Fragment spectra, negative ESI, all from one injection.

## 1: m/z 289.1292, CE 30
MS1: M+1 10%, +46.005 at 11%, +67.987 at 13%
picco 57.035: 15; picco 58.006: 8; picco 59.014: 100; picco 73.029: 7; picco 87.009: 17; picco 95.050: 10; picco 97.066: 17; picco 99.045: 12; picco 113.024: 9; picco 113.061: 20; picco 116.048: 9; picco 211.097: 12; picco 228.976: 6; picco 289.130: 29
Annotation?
Assigned ions: 113.061 C6H9O2-, 99.045 C5H7O2-, 97.066 C6H9O-, 87.009 C3H3O3-, 59.014 C2H3O2-, 57.035 C3H5O-. Composition C13H21O7-; not identified further. Retention time: 29.2 min.

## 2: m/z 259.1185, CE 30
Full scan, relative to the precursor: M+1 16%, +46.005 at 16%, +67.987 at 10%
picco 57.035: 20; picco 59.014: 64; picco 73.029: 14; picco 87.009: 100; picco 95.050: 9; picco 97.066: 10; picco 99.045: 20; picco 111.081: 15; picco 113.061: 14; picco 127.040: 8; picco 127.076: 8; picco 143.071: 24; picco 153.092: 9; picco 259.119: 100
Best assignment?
Main product ions: 143.071 C7H11O3-, 87.009 C3H3O3-, 59.014 C2H3O2-. Composition C12H19O6-; not identified further. Retention time: 29.0 min.

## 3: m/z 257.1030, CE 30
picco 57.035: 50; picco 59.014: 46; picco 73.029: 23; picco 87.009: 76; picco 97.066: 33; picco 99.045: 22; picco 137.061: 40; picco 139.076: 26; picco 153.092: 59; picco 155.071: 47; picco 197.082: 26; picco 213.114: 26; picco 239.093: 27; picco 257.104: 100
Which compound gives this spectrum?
Peaks explained: 153.092 C9H13O2-, 87.009 C3H3O3-, 57.035 C3H5O-. Composition C12H17O6-; not identified further. Retention time: 29.1 min.

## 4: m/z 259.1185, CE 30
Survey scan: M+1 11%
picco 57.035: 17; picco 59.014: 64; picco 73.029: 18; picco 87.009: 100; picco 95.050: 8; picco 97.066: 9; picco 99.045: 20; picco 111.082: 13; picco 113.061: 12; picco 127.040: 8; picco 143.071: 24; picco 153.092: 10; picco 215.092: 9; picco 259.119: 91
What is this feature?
Composition C12H19O6-; not identified further. Retention time: 29.2 min.

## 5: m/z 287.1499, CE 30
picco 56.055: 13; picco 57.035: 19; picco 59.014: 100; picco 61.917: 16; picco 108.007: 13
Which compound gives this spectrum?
Assigned ions: 59.014 C2H3O2-, 57.035 C3H5O-. Composition C14H23O6-; not identified further. Retention time: 29.1 min.

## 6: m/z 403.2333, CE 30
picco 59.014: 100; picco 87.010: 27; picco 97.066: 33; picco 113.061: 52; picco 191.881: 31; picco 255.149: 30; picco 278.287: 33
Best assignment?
Assigned ions: 113.061 C6H9O2-, 97.066 C6H9O-, 87.010 C3H3O3-, 59.014 C2H3O2-. Composition C20H35O8-; not identified further. Retention time: 29.0 min.

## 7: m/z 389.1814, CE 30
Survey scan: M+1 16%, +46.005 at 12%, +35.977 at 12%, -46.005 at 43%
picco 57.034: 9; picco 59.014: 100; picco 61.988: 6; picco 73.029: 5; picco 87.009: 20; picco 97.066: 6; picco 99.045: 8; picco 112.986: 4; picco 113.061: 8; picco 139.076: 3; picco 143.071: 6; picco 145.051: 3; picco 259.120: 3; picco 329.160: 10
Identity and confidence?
Assigned ions: 329.160 C16H25O7-, 87.009 C3H3O3-, 59.014 C2H3O2-. Composition C18H29O9-; not identified further. Retention time: 29.0 min.

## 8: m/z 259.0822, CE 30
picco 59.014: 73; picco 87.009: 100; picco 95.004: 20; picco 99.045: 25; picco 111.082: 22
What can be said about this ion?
Fragment formulas: 87.009 C3H3O3-, 59.014 C2H3O2-. Composition C11H15O7-; not identified further. Retention time: 29.3 min.

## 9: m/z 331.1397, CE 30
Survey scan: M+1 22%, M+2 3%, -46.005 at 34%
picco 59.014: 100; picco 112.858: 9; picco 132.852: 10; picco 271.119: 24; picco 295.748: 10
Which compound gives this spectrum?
Fragment formulas: 271.119 C13H19O6-, 59.014 C2H3O2-. Composition C15H23O8-; not identified further. Retention time: 29.1 min.

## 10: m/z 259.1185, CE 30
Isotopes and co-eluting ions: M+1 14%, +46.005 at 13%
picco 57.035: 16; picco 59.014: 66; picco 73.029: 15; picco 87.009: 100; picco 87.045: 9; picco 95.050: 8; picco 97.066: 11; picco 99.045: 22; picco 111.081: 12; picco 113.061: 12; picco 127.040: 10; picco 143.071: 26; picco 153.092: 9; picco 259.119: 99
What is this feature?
Peaks explained: 143.071 C7H11O3-, 87.009 C3H3O3-, 59.014 C2H3O2-. Composition C12H19O6-; not identified further. Retention time: 29.1 min.

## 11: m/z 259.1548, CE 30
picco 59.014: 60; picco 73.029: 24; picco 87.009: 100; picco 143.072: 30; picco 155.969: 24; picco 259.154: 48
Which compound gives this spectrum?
Composition C13H23O5-; not identified further. Retention time: 29.2 min.

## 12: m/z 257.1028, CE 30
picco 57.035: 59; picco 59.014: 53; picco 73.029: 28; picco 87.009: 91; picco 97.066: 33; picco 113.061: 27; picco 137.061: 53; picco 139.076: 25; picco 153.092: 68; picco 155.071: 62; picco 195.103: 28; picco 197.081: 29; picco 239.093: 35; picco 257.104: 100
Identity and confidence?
Fragment formulas: 155.071 C8H11O3-, 153.092 C9H13O2-, 87.009 C3H3O3-, 57.035 C3H5O-. Composition C12H17O6-; not identified further. Retention time: 29.2 min.

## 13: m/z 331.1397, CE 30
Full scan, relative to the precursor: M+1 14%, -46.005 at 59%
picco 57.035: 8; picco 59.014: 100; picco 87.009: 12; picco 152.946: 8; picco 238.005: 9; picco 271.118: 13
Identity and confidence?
Peaks explained: 271.118 C13H19O6-, 87.009 C3H3O3-, 59.014 C2H3O2-, 57.035 C3H5O-. Composition C15H23O8-; not identified further. Retention time: 29.2 min.

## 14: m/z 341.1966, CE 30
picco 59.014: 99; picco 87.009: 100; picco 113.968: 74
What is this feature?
Assigned ions: 87.009 C3H3O3-, 59.014 C2H3O2-. Composition C18H29O6-; not identified further. Retention time: 29.1 min.

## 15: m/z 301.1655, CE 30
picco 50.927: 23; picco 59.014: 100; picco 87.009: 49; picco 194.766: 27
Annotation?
Assigned ions: 87.009 C3H3O3-, 59.014 C2H3O2-. Composition C15H25O6-; not identified further. Retention time: 29.2 min.

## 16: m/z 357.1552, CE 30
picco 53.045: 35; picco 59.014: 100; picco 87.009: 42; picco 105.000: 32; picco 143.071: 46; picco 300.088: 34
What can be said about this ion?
Assigned ions: 143.071 C7H11O3-, 87.009 C3H3O3-, 59.014 C2H3O2-. Composition C17H25O8-; not identified further. Retention time: 29.2 min.

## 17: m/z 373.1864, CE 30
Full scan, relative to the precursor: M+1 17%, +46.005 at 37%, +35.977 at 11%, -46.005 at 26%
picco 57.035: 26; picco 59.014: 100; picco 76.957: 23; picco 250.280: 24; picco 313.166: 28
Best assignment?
Peaks explained: 313.166 C16H25O6-, 59.014 C2H3O2-, 57.035 C3H5O-. Composition C18H29O8-; not identified further. Retention time: 29.2 min.

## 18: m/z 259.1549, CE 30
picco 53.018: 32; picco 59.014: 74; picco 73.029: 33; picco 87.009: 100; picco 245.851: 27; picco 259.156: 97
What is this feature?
Fragments: 87.009 C3H3O3-, 59.014 C2H3O2-. Composition C13H23O5-; not identified further. Retention time: 29.1 min.

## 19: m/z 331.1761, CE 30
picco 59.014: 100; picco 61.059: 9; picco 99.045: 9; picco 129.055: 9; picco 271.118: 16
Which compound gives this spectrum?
Assigned ions: 271.118 C13H19O6-, 129.055 C6H9O3-, 99.045 C5H7O2-, 59.014 C2H3O2-. Composition C16H27O7-; not identified further. Retention time: 29.1 min.

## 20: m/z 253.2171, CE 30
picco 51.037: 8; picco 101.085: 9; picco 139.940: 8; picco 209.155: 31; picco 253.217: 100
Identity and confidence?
Composition C16H29O2-; not identified further. Retention time: 29.2 min.

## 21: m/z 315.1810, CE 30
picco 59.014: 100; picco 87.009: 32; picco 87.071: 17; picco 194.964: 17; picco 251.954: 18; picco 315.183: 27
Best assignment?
Peaks explained: 87.009 C3H3O3-, 59.014 C2H3O2-. Composition C16H27O6-; not identified further. Retention time: 29.3 min.

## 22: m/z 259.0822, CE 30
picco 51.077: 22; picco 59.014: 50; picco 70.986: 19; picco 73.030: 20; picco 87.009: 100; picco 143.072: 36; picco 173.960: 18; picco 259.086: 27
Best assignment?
Composition C11H15O7-; not identified further. Retention time: 29.1 min.

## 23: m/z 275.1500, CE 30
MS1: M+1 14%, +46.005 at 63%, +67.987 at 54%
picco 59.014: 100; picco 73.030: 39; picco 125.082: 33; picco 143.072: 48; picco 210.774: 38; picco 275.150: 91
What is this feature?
Fragments: 143.072 C7H11O3-, 73.030 C3H5O2-, 59.014 C2H3O2-. Composition C13H23O6-; not identified further. Retention time: 29.1 min.

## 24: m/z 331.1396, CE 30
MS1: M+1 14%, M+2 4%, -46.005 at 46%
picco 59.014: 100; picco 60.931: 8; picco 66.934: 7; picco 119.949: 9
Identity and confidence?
Composition C15H23O8-; not identified further. Retention time: 29.0 min.

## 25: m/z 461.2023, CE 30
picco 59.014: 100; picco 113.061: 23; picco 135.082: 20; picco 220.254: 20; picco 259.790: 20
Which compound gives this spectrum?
Fragments: 113.061 C6H9O2-, 59.014 C2H3O2-. Composition C21H33O11-; not identified further. Retention time: 29.2 min.

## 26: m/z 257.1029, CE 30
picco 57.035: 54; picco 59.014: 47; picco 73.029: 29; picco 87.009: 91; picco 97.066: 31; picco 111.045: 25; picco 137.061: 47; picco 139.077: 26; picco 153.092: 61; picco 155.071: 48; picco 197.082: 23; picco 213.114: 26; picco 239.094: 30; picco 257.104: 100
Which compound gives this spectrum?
Peaks explained: 155.071 C8H11O3-, 153.092 C9H13O2-, 87.009 C3H3O3-, 57.035 C3H5O-. Composition C12H17O6-; not identified further. Retention time: 29.3 min.

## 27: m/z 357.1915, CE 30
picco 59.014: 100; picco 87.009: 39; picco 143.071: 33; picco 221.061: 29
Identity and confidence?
Fragments: 143.071 C7H11O3-, 87.009 C3H3O3-, 59.014 C2H3O2-. Composition C18H29O7-; not identified further. Retention time: 29.2 min.

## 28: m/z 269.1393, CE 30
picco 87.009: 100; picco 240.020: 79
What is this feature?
Composition C14H21O5-; not identified further. Another ion of the same compound would help confirm this. Retention time: 29.0 min.

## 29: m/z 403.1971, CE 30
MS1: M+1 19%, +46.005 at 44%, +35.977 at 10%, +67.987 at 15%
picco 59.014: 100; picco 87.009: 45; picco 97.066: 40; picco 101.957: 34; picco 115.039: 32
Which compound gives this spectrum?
Assigned ions: 115.039 C5H7O3-, 97.066 C6H9O-, 87.009 C3H3O3-, 59.014 C2H3O2-. Composition C19H31O9-; not identified further. Retention time: 29.1 min.

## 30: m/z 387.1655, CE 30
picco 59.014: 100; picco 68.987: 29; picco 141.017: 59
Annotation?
Composition C18H27O9-; not identified further. Retention time: 29.0 min.

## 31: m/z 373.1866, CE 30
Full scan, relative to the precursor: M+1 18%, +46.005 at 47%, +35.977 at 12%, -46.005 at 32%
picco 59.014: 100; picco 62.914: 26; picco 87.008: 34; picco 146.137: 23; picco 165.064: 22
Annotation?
Assigned ions: 87.008 C3H3O3-, 59.014 C2H3O2-. Composition C18H29O8-; not identified further. Retention time: 29.0 min.

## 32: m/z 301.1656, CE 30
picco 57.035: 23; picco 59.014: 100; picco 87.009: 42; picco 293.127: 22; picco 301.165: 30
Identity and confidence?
Fragment formulas: 87.009 C3H3O3-, 59.014 C2H3O2-, 57.035 C3H5O-. Composition C15H25O6-; not identified further. Retention time: 29.0 min.

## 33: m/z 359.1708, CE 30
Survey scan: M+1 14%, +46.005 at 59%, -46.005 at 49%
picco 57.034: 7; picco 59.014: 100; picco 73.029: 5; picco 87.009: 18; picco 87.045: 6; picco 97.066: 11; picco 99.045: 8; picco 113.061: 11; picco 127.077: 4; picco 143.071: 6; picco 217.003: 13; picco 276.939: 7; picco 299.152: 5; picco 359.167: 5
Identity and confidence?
Assigned ions: 87.009 C3H3O3-, 59.014 C2H3O2-. Composition C17H27O8-; not identified further. Retention time: 29.1 min.

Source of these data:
Source: Caenorhabditis elegans
Acquired on: Thermo Orbitrap ID-X Tribrid
Material: whole worms (day 1 adults)
Time: day 1 adult
Genotype: wild type
Method: negative mode lipidomics, C18
Medium: NGM plates with OP50, 51 mM NaCl
Run details: sample source: C.Elegans tissue
Dataset: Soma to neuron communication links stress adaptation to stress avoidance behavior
